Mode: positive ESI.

Scan(spectrum="F1", charge="1+", parent_mz=259.1758, moz=np.array([56.9653, 60.0561, 69.0701, 70.0654, 84.0809, 86.0601, 86.0965, 107.0492, 128.0818, 129.0856, 146.0923, 149.0598, 154.1226, 155.1267, 166.0865, 195.1012, 200.1278, 201.0847, 201.1326, 215.1175, 226.1073, 259.1761]), RelativeIntensity=np.array([46, 59, 53, 51, 91, 180, 176, 47, 907, 49, 452, 157, 521, 48, 66, 44, 885, 53, 122, 68, 58, 1000]), annotation=["", "", "C5H9+", "C4H8N+", "C5H10N+", "C4H8NO+", "C5H12N+", "C7H7O+", "C5H10N3O+", "", "C5H12N3O2+", "", "C9H16NO+", "", "C9H12NO2+ loss of C2H11N3O", "", "C10H18NO3+ loss of CH5N3", "", "", "", "", "C11H23N4O3+ precursor"])
ID: C11H23N4O3+; most likely C11H22N4O3 as [M+H]+. No structure assigned. Likely class: Carboxylic acids and derivatives. Eluted at 1.6 min.

Scan(spectrum="F2", charge="1+", parent_mz=273.1327, moz=np.array([86.0966, 93.0699, 111.0805, 125.0232, 139.0753, 143.0339, 149.0962, 153.0183, 161.0595, 175.0754, 177.0910, 179.0705, 186.1124, 193.0858, 193.1220, 195.1010, 211.0967, 219.1017, 237.1120, 238.1154, 255.1223, 256.1261]), RelativeIntensity=np.array([85, 89, 100, 151, 159, 189, 133, 101, 135, 122, 135, 131, 159, 231, 167, 92, 90, 349, 1000, 179, 524, 93]), annotation=["", "C7H9+", "C7H11O+", "C6H5O3+", "C8H11O2+", "C6H7O4+", "C10H13O+", "", "C10H9O2+", "C11H11O2+ loss of C2H10O4", "C11H13O2+ loss of C2H8O4", "C10H11O3+ loss of C3H10O3", "", "C11H13O3+ loss of C2H8O3", "C12H17O2+ loss of CH4O4", "C11H15O3+ loss of C2H6O3", "C11H15O4+ loss of C2H6O2", "C13H15O3+ loss of 3 H2O", "C13H17O4+ loss of 2 H2O", "", "C13H19O5+ loss of H2O", ""])
ID: Best formula C13H20O6 as [M+H]+; not identified further. Eluted at 1.6 min.

Scan(spectrum="F3", charge="1+", parent_mz=185.1285, moz=np.array([55.0547, 60.0448, 83.0856, 84.9598, 93.0699, 111.0804, 126.0913, 127.0947, 138.0913, 139.0753, 140.1068, 166.0863, 167.0704, 168.1019, 185.1284]), RelativeIntensity=np.array([108, 23, 290, 42, 44, 60, 1000, 82, 34, 159, 22, 99, 23, 65, 314]), annotation=["C4H7+", "", "C6H11+", "", "C7H9+ loss of C2H8N2O2", "C7H11O+ loss of C2H6N2O", "C7H12NO+ loss of C2H5NO", "", "", "C8H11O2+ loss of CH6N2", "", "", "", "C9H14NO2+ loss of NH3", "C9H17N2O2+ precursor"])
ID: Ion formula C9H17N2O2+; adduct and structure open. Eluted at 1.6 min.

Scan(spectrum="F4", charge="1+", parent_mz=174.1118, moz=np.array([57.0703, 69.0338, 69.0702, 87.0441, 93.0700, 95.0855, 97.0647, 110.0601, 110.0965, 111.0805, 122.0192, 126.0912, 128.1069, 132.0035, 138.0913, 139.0577, 139.0752, 146.0599, 150.0143, 156.1019, 157.1055, 174.1127]), RelativeIntensity=np.array([22, 88, 60, 31, 24, 92, 56, 28, 23, 28, 76, 38, 23, 28, 54, 28, 42, 65, 108, 1000, 102, 57]), annotation=["", "C4H5O+", "C5H9+", "", "", "C7H11+ loss of CH5NO3", "C6H9O+ loss of C2H7NO2", "", "", "", "", "", "", "", "C8H12NO+ loss of 2 H2O", "", "C8H11O2+ loss of H2O + NH3", "", "", "C8H14NO2+ loss of H2O", "", "C8H16NO3+ precursor"])
ID: Ion formula C8H16NO3+; adduct and structure open. Eluted at 1.6 min.

Scan(spectrum="F5", charge="1+", parent_mz=203.0909, moz=np.array([72.0811, 83.0857, 86.0965, 93.0699, 111.0805, 121.0646, 126.0912, 138.0549, 139.0753, 139.9816, 140.0786, 141.1105, 143.1177, 144.1385, 146.1175, 156.1019, 157.0760, 161.0963, 166.1224, 167.0702, 168.0739, 184.1333]), RelativeIntensity=np.array([41, 39, 64, 145, 154, 50, 48, 34, 1000, 35, 103, 29, 72, 39, 30, 30, 89, 39, 34, 345, 46, 78]), annotation=["", "", "", "C7H9+", "C7H11O+ loss of C2H4O4", "C8H9O+ loss of CH6O4", "", "", "C8H11O2+ loss of CH2O2 + H2O", "", "", "", "", "", "", "", "", "", "", "C9H11O3+ loss of 2 H2O", "", ""])
ID: Ion formula C9H15O5+; adduct and structure open. This ion alone may not settle the call. Eluted at 1.6 min.

Scan(spectrum="F6", charge="1+", parent_mz=300.1342, moz=np.array([70.0654, 72.0811, 84.0807, 86.0601, 86.0965, 89.0598, 107.0489, 116.0705, 122.0711, 129.1021, 139.0391, 146.0600, 147.0638, 148.0754, 156.1382, 165.0181, 183.0288, 186.0550, 201.1024, 219.1019, 271.1041, 300.1342]), RelativeIntensity=np.array([176, 120, 139, 255, 296, 56, 90, 166, 70, 57, 166, 1000, 109, 59, 123, 243, 344, 149, 65, 142, 55, 178]), annotation=["C4H8N+", "C4H10N+", "C5H10N+", "C4H8NO+", "C5H12N+", "", "C7H7O+", "C5H10NO2+", "C6H8N3+", "C6H13N2O+", "C7H7O3+", "C9H8NO+", "", "C9H10NO+", "", "", "", "C11H8NO2+", "C12H13N2O+ loss of C4H5NO2", "C13H15O3+ loss of C3H3N3", "", "C16H18N3O3+ precursor"])
ID: C16H18N3O3+; most likely C16H17N3O3 as [M+H]+. No structure assigned. Eluted at 1.6 min.
Ranked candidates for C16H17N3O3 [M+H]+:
- O=C1NC(Cc2c[nH]c3cc(O)ccc23)C(=O)N2CCCC12 0.15
- O=C1NC(Cc2c[nH]c3ccc(O)cc23)C(=O)N2CCCC12 (in silico) 0.06
- none of these 0.79

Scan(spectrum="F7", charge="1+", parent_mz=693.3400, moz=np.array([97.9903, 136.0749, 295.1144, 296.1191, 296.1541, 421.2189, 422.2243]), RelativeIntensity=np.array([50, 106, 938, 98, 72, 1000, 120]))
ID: Unassigned. Eluted at 1.7 min.

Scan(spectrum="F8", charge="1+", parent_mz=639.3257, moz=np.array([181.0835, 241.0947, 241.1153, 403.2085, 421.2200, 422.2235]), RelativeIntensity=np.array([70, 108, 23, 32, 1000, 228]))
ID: No annotation. Eluted at 1.7 min.

Scan(spectrum="F9", charge="1+", parent_mz=359.2300, moz=np.array([70.0655, 72.0811, 83.0604, 84.0445, 84.0809, 86.0965, 101.0709, 113.0597, 116.0703, 118.0864, 132.1019, 140.0683, 155.1176, 182.1288, 183.1129, 184.1162, 200.1395, 210.1238, 211.1088, 228.1343, 341.2192, 342.2265]), RelativeIntensity=np.array([191, 442, 174, 184, 126, 894, 104, 95, 111, 83, 1000, 103, 113, 843, 818, 94, 415, 334, 100, 214, 393, 102]), annotation=["C4H8N+", "C4H10N+", "C4H7N2+", "C4H6NO+", "C5H10N+", "C5H12N+", "C4H9N2O+", "C6H9O2+", "C5H10NO2+", "C5H12NO2+", "C6H14NO2+", "C5H8N4O+•", "C8H15N2O+", "C9H16N3O+", "C9H15N2O2+", "", "C9H18N3O2+", "C10H16N3O2+", "C10H15N2O3+", "C10H18N3O3+", "C16H29N4O4+ loss of H2O", "C16H30N4O4+•"])
ID: C16H31N4O5+; most likely C16H30N4O5 as [M+H]+. No structure assigned. Eluted at 1.7 min.
Ranked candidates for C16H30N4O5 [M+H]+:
- Gln-Val-Leu, CC(C)CC(NC(=O)C(NC(=O)C(N)CCC(N)=O)C(C)C)C(=O)O 0.16
- none of these 0.84

Scan(spectrum="F10", charge="1+", parent_mz=164.0704, moz=np.array([73.0651, 80.9452, 91.0543, 93.0700, 100.0243, 105.0335, 105.0699, 107.0492, 109.0759, 116.9661, 119.0856, 135.0442, 135.0805, 136.0756, 137.0793, 137.0956, 139.9820, 140.9820, 141.9788, 147.0439, 147.0804, 164.0703]), RelativeIntensity=np.array([49, 98, 70, 50, 45, 116, 70, 56, 42, 197, 121, 50, 73, 1000, 77, 43, 621, 88, 116, 58, 53, 379]), annotation=["", "", "C7H7+ loss of C2H3NO2", "C7H9+ loss of C2HNO2", "", "C7H5O+ loss of C2H5NO", "C8H9+ loss of CHNO2", "C7H7O+ loss of C2H3NO", "", "", "", "C8H7O2+ loss of CH3N", "", "C8H10NO+ loss of CO", "", "", "", "", "", "C9H7O2+ loss of NH3", "", "C9H10NO2+ precursor"])
ID: Ion formula C9H10NO2+; adduct and structure open. Eluted at 1.7 min.
Ranked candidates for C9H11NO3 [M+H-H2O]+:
- Tyrosine, NC(Cc1ccc(O)cc1)C(=O)O 0.15
- none of these 0.85

Scan(spectrum="F11", charge="1+", parent_mz=345.2100, moz=np.array([70.0654, 72.0810, 84.0809, 86.0965, 87.0553, 98.0236, 116.0705, 127.0865, 130.0857, 132.1017, 141.1020, 152.0709, 169.0971, 183.1134, 186.1236, 187.1274, 200.1392, 214.1185, 228.1336, 231.1704, 244.1241, 311.1595]), RelativeIntensity=np.array([57, 498, 54, 255, 62, 30, 53, 118, 34, 54, 194, 41, 183, 49, 1000, 90, 156, 229, 46, 32, 60, 45]), annotation=["C4H8N+", "C4H10N+", "C5H10N+", "C5H12N+", "C3H7N2O+", "", "C5H10NO2+", "C6H11N2O+", "", "C6H14NO2+", "C7H13N2O+", "C8H10NO2+", "C8H13N2O2+", "C9H15N2O2+", "C8H16N3O2+", "", "C9H18N3O2+", "C9H16N3O3+", "C10H18N3O3+", "", "", ""])
ID: C15H29N4O5+; most likely C15H28N4O5 as [M+H]+. No structure assigned. Eluted at 1.7 min.
Ranked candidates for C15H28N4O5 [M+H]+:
- Asn-Val-Ile, CCC(C)C(NC(=O)C(NC(=O)C(N)CC(N)=O)C(C)C)C(=O)O 0.11
- Asn-Val-Leu, CC(C)CC(NC(=O)C(NC(=O)C(N)CC(N)=O)C(C)C)C(=O)O 0.05
- none of these 0.84

Scan(spectrum="F12", charge="1+", parent_mz=158.1176, moz=np.array([55.0547, 55.9349, 69.0702, 78.9972, 84.0809, 88.9685, 90.9477, 95.0855, 97.0076, 97.0648, 97.1012, 98.0681, 106.9919, 112.1120, 125.0025, 125.9609, 128.9507, 135.9453, 140.1069, 146.9613, 153.9557, 158.1177]), RelativeIntensity=np.array([57, 40, 131, 11, 16, 13, 12, 24, 33, 417, 105, 30, 61, 16, 104, 11, 58, 31, 39, 32, 14, 1000]), annotation=["C4H7+", "", "C5H9+ loss of C3H7NO2", "", "", "", "", "C7H11+ loss of CH5NO2", "", "C6H9O+ loss of C2H7NO", "C7H13+ loss of CH3NO2", "", "", "", "", "", "", "", "C8H14NO+ loss of H2O", "", "", "C8H16NO2+ precursor"])
ID: Ion formula C8H16NO2+; adduct and structure open. Eluted at 1.8 min.

Scan(spectrum="F13", charge="1+", parent_mz=318.2024, moz=np.array([60.0448, 72.0811, 86.0966, 87.0554, 102.0914, 114.0914, 132.1019, 159.1129, 160.1167, 173.1284, 187.1077, 188.1113, 201.1234]), RelativeIntensity=np.array([56, 183, 92, 75, 24, 80, 49, 1000, 81, 72, 274, 28, 20]), annotation=["C2H6NO+", "C4H10N+", "C5H12N+", "C3H7N2O+", "", "C6H12NO+", "C6H14NO2+", "C7H15N2O2+", "", "C8H17N2O2+", "C8H15N2O3+", "", ""])
ID: C14H28N3O5+; most likely C14H27N3O5 as [M+H]+. No structure assigned. Likely class: Carboxylic acids and derivatives. Eluted at 1.8 min.
Ranked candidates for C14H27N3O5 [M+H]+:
- Ser-Val-Leu, CC(C)CC(NC(=O)C(NC(=O)C(N)CO)C(C)C)C(=O)O 0.15
- Ser-Val-Ile, CCC(C)C(NC(=O)C(NC(=O)C(N)CO)C(C)C)C(=O)O 0.12
- none of these 0.73

Scan(spectrum="F14", charge="1+", parent_mz=288.1916, moz=np.array([72.0811, 86.0966, 129.1022, 130.1060, 132.1019, 157.0973]), RelativeIntensity=np.array([278, 189, 1000, 63, 155, 273]), annotation=["C4H10N+", "C5H12N+", "C6H13N2O+", "", "C6H14NO2+", "C7H13N2O2+"])
ID: C13H26N3O4+; most likely C13H25N3O4 as [M+H]+. No structure assigned. Likely class: Carboxylic acids and derivatives. Eluted at 1.8 min.
Ranked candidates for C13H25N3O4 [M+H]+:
- Gly-Val-Leu, CC(C)CC(NC(=O)C(NC(=O)CN)C(C)C)C(=O)O 0.32
- Gly-Val-Ile, CCC(C)C(NC(=O)C(NC(=O)CN)C(C)C)C(=O)O 0.07
- none of these 0.61

Scan(spectrum="F15", charge="1+", parent_mz=327.2010, moz=np.array([70.0655, 72.0811, 86.0964, 87.0442, 89.0598, 90.0631, 99.0442, 116.0706, 133.0859, 134.0894, 177.1122]), RelativeIntensity=np.array([57, 25, 30, 31, 1000, 42, 37, 67, 519, 32, 102]), annotation=["", "", "", "", "C4H9O2+ from *CCOCCO", "", "", "", "C6H13O3+ from *CCOCCOCCO", "", "C8H17O4+ from *CCOCCOCCOCCO"])
ID: Best structure, with high confidence: heptaethylene glycol, OCCOCCOCCOCCOCCOCCOCCO (C14H30O8, [M+H]+). Likely class: Organooxygen compounds. Eluted at 1.8 min.
Ranked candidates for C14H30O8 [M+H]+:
- heptaethylene glycol, OCCOCCOCCOCCOCCOCCOCCO 0.94
- none of these 0.06

Scan(spectrum="F16", charge="1+", parent_mz=297.1273, moz=np.array([70.0655, 72.0812, 84.0809, 86.0966, 104.0529, 107.0493, 108.0445, 110.0712, 120.0808, 121.0843, 129.1022, 130.0864, 139.0501, 150.0583, 156.0770, 168.0654, 232.9272, 251.1751, 297.1295]), RelativeIntensity=np.array([69, 61, 105, 157, 51, 33, 33, 65, 1000, 77, 37, 35, 68, 98, 30, 155, 31, 92, 249]), annotation=["C4H8N+", "C4H10N+", "C5H10N+", "C5H12N+", "C4H10NS+", "", "", "", "C8H10N+", "", "", "C6H12NO2+", "", "C5H12NO2S+", "", "", "", "", "C14H21N2O3S+ precursor"])
ID: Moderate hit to H-Phe-Met-OH, O=C(O)C(CCSC)NC(=O)C(N)Cc1ccccc1; C14H20N2O3S as [M+H]+. The formula is firmer than the structure. (Carboxylic acids and derivatives). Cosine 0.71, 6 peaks. Eluted at 1.8 min.

Scan(spectrum="F17", charge="1+", parent_mz=269.1154, moz=np.array([70.0654, 84.0810, 86.0966, 105.0698, 107.0491, 110.0713, 120.0808, 121.0647, 131.0492, 133.0648, 134.0680, 145.1013, 147.0807, 149.0598, 150.0630, 157.0648, 175.0754, 205.1222, 233.1159, 251.1062, 251.1263, 252.1259]), RelativeIntensity=np.array([61, 68, 66, 32, 126, 33, 87, 38, 35, 1000, 102, 33, 61, 318, 31, 31, 154, 34, 46, 77, 62, 65]), annotation=["", "", "", "", "C7H7O+", "", "", "", "", "C9H9O+", "", "", "C10H11O+", "C9H9O2+", "", "", "C11H11O2+ loss of C6H6O", "", "", "C17H15O2+ loss of H2O", "", ""])
ID: Ion formula C17H17O3+; adduct and structure open. Eluted at 1.9 min.

Scan(spectrum="F18", charge="1+", parent_mz=311.1596, moz=np.array([55.0548, 59.0497, 70.0655, 83.0493, 84.0809, 86.0965, 101.0598, 111.0553, 112.0393, 120.0808, 147.0050, 149.0706, 175.0871, 193.0972, 194.1010, 211.1078, 212.1111, 264.1706, 265.1563, 293.1497, 294.1495, 311.1596]), RelativeIntensity=np.array([27, 5, 8, 12, 6, 11, 37, 8, 13, 27, 8, 6, 8, 92, 9, 102, 14, 5, 8, 43, 6, 1000]), annotation=["C4H7+", "C3H7O+", "C4H8N+", "C5H7O+", "C5H10N+", "C5H12N+", "C5H9O2+", "C5H7N2O+", "C5H6NO2+", "C8H10N+", "", "C8H9N2O+", "C10H11N2O+", "C10H13N2O2+", "", "C10H15N2O3+", "", "", "C14H21N2O3+ loss of CH2O2", "C15H21N2O4+ loss of H2O", "", "C15H23N2O5+ precursor"])
ID: Tentative composition C15H23N2O5+. Eluted at 1.9 min.

Scan(spectrum="F19", charge="1+", parent_mz=278.1130, moz=np.array([57.0704, 70.0656, 72.0810, 84.0810, 86.0966, 110.0600, 129.1020, 149.0235, 152.0704, 164.0706, 179.1067, 189.0914, 198.1026, 207.1017, 213.9230, 216.1134, 217.1167, 235.1691, 242.0923, 260.1031, 261.1058, 278.1143]), RelativeIntensity=np.array([99, 67, 94, 74, 125, 34, 66, 392, 43, 54, 33, 31, 54, 32, 44, 1000, 141, 36, 228, 221, 40, 177]), annotation=["C4H9+", "C4H8N+", "C4H10N+", "C5H10N+", "C5H12N+", "", "", "C8H5O3+", "C8H10NO2+", "C9H10NO2+", "", "", "C12H12N3+ loss of CH4O4", "", "", "C12H14N3O+ loss of CH2O3", "", "", "C13H12N3O2+ loss of 2 H2O", "C13H14N3O3+ loss of H2O", "", "C13H16N3O4+ precursor"])
ID: C13H16N3O4+; most likely C13H15N3O4 as [M+H]+. No structure assigned. Eluted at 1.9 min.

Scan(spectrum="F20", charge="1+", parent_mz=188.1281, moz=np.array([69.0702, 82.0652, 83.0857, 93.0699, 95.0855, 96.0444, 96.0808, 97.0648, 110.0601, 110.0964, 111.0997, 138.0913, 139.0947, 140.1069, 143.0856, 156.1020, 157.1055, 170.1176, 171.1210]), RelativeIntensity=np.array([38, 35, 37, 28, 66, 43, 37, 31, 79, 383, 32, 1000, 97, 129, 27, 450, 43, 604, 78]), annotation=["", "", "", "", "C7H11+ loss of C2H7NO3", "C5H6NO+ loss of C4H12O2", "", "", "C6H8NO+ loss of C3H10O2", "C7H12N+ loss of C2H6O3", "", "C8H12NO+ loss of CH6O2", "", "C8H14NO+ loss of CH4O2", "", "C8H14NO2+ loss of CH4O", "", "C9H16NO2+ loss of H2O", ""])
ID: C9H18NO3+; most likely C9H17NO3 as [M+H]+. No structure assigned. Eluted at 1.9 min.

Scan(spectrum="F21", charge="1+", parent_mz=170.1175, moz=np.array([55.0548, 67.0546, 69.0702, 72.0447, 81.0700, 85.0649, 89.0710, 93.0700, 95.0856, 97.0649, 107.0855, 107.9599, 110.0601, 110.0965, 125.0963, 127.1118, 128.9507, 138.0913, 139.0950, 140.1069, 146.9614, 170.1176]), RelativeIntensity=np.array([86, 106, 125, 100, 98, 169, 154, 203, 461, 146, 121, 105, 410, 294, 86, 194, 155, 1000, 93, 407, 108, 825]), annotation=["C4H7+", "C5H7+", "C5H9+", "C3H6NO+ loss of C6H10O", "C6H9+ loss of C3H7NO2", "C5H9O+ loss of C4H7NO", "", "C7H9+ loss of C2H7NO2", "C7H11+ loss of C2H5NO2", "C6H9O+ loss of C3H7NO", "C8H11+ loss of CH5NO2", "", "C6H8NO+ loss of C3H8O", "C7H12N+ loss of C2H4O2", "C8H13O+ loss of CH3NO", "C8H15O+ loss of HNCO", "", "C8H12NO+ loss of CH4O", "", "C8H14NO+ loss of CH2O", "", "C9H16NO2+ precursor"])
ID: Ion formula C9H16NO2+; adduct and structure open. Eluted at 1.9 min.

Scan(spectrum="F22", charge="1+", parent_mz=401.2407, moz=np.array([70.0655, 72.0811, 84.0809, 86.0965, 100.0757, 101.0792, 116.0706, 117.0743, 128.0707, 159.1130, 169.0975, 180.1020, 186.1238, 187.1080, 199.1445, 215.1391, 258.1809, 259.1853, 286.1758, 287.1801, 365.2321, 401.2390]), RelativeIntensity=np.array([126, 324, 55, 73, 1000, 66, 695, 39, 41, 582, 71, 84, 260, 160, 84, 114, 685, 87, 427, 52, 48, 144]), annotation=["C4H8N+", "C4H10N+", "C5H10N+", "C5H12N+", "C5H10NO+", "", "C5H10NO2+", "", "C6H10NO2+", "C7H15N2O2+", "C8H13N2O2+", "C10H14NO2+", "C8H16N3O2+", "C8H15N2O3+", "C10H19N2O2+", "C10H19N2O3+", "C12H24N3O3+", "", "C13H24N3O4+", "", "", "C18H33N4O6+ precursor"])
ID: C18H33N4O6+; most likely C18H32N4O6 as [M+H]+. No structure assigned. Likely class: Carboxylic acids and derivatives. Eluted at 1.9 min.

Scan(spectrum="F23", charge="1+", parent_mz=259.0823, moz=np.array([70.0654, 72.0810, 81.0337, 84.0809, 86.0966, 107.0493, 107.0854, 127.0387, 149.0961, 152.0368, 170.0713, 181.0855, 188.0818, 189.0852, 205.0854, 206.0917, 214.0621, 216.0771, 223.0967, 232.0717, 233.0747, 259.0824]), RelativeIntensity=np.array([11, 7, 11, 13, 22, 13, 9, 11, 9, 9, 14, 12, 115, 14, 10, 8, 11, 21, 11, 114, 14, 1000]), annotation=["", "", "C5H5O+", "", "", "C7H7O+", "", "C6H7O3+", "", "", "C10H8N3+ loss of C2H3NO3", "", "C10H10N3O+ loss of C2HNO2", "", "", "", "C11H8N3O2+ loss of CH3NO", "C11H10N3O2+ loss of HNCO", "", "C11H10N3O3+ loss of HCN", "", "C12H11N4O3+ precursor"])
ID: C12H11N4O3+; most likely C12H10N4O3 as [M+H]+. No structure assigned. Likely class: Pteridines and derivatives. Eluted at 1.9 min.
Ranked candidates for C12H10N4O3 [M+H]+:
- 11-hydroxylumichrome, Cc1cc2nc3[nH]c(=O)[nH]c(=O)c3nc2cc1CO 0.11
- Cc1cc2[nH]c3nc(=O)[nH]c(=O)c-3nc2c(O)c1C (in silico) 0.06
- 9-hydroxy-7,8-dimethyl-1H-benzo[g]pteridine-2,4-dione, Cc1cc2nc3c(=O)[nH]c(=O)nc-3[nH]c2c(O)c1C (in silico) 0.03
- none of these 0.80

Scan(spectrum="F24", charge="1+", parent_mz=232.1548, moz=np.array([56.0499, 70.0654, 72.0811, 81.0702, 84.0809, 86.0966, 105.0697, 107.0858, 133.1009, 146.0601, 158.0964, 168.1384, 169.1419, 170.1175, 173.1327, 179.0710, 186.1489, 187.1521, 192.0654, 196.1335, 214.1439, 232.1543]), RelativeIntensity=np.array([33, 29, 27, 51, 52, 26, 25, 29, 39, 207, 40, 1000, 128, 51, 25, 33, 958, 106, 126, 37, 103, 119]), annotation=["", "", "", "C6H9+", "C5H10N+", "", "", "", "", "", "", "C10H18NO+ loss of CH2O2 + H2O", "", "C9H16NO2+ loss of C2H6O2", "", "", "C10H20NO2+ loss of CH2O2", "", "", "", "C11H20NO3+ loss of H2O", "C11H22NO4+ precursor"])
ID: Ion formula C11H22NO4+; adduct and structure open. Likely class: Carboxylic acids and derivatives. Eluted at 1.9 min.

Scan(spectrum="F25", charge="1+", parent_mz=561.2400, moz=np.array([57.0704, 70.0654, 72.0811, 84.0810, 86.0964, 97.0282, 128.0706, 129.1022, 130.0864, 198.9087, 199.1074, 201.1235, 216.0989, 235.1111, 244.1667, 252.1343, 263.1266, 309.1303, 358.1415, 393.1326, 555.1649, 561.2475]), RelativeIntensity=np.array([288, 398, 217, 923, 292, 63, 77, 95, 1000, 50, 52, 290, 49, 711, 53, 75, 69, 68, 62, 497, 49, 223]), annotation=["C4H9+", "C4H8N+", "C4H10N+", "C5H10N+", "C5H12N+", "C5H5O2+", "C6H10NO2+", "C6H13N2O+", "C6H12NO2+", "", "C9H15N2O3+", "C9H17N2O3+", "", "C17H15O+", "", "", "C15H19O4+", "C20H18FO2+", "", "C23H21O6+", "", ""])
ID: Level 4: C32H33FN2O6 | [M+H]+. Eluted at 1.9 min.

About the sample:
Organism or sample type: Rattus norvegicus
MS platform: Q Exactive
Preparation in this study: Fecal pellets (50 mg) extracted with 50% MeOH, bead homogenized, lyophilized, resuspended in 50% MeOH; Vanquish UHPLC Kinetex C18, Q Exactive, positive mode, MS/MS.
Material: feces
Title: ONR RatStudy
